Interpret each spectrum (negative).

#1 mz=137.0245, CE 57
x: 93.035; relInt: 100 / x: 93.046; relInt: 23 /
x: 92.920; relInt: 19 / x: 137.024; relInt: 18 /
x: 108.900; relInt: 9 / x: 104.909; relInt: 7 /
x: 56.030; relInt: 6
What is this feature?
Ion formula C7H5O3-; adduct and structure open. Confidence 0.99. Observed at 95 s.
Annotated peaks: 93.035 = C6H5O- (loss of CO2); 137.024 = C7H5O3- (precursor)

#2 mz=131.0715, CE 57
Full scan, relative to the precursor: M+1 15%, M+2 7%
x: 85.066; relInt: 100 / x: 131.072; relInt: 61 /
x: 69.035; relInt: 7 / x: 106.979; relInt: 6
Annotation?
Ion formula C6H11O3-; adduct and structure open. Confidence 1.00. Observed at 98 s.
Annotated peaks: 69.035 = C4H5O- (loss of C2H6O2); 85.066 = C5H9O- (loss of CH2O2); 131.072 = C6H11O3- (precursor)

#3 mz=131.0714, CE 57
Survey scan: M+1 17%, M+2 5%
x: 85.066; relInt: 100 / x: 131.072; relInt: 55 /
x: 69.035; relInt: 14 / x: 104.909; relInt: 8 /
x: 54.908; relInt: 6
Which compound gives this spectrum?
Ion formula C6H11O3-; adduct and structure open. Confidence 1.00. Observed at 107 s.
Annotated peaks: 69.035 = C4H5O- (loss of C2H6O2); 85.066 = C5H9O- (loss of CH2O2); 131.072 = C6H11O3- (precursor)

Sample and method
Species named by the depositors: Eggerthella lenta
MS platform: Thermo Q Exactive HF hybrid Orbitrap
Sample metadata: strain: 2243; material: Bacterial culture supernatant; arg group: HR
Title: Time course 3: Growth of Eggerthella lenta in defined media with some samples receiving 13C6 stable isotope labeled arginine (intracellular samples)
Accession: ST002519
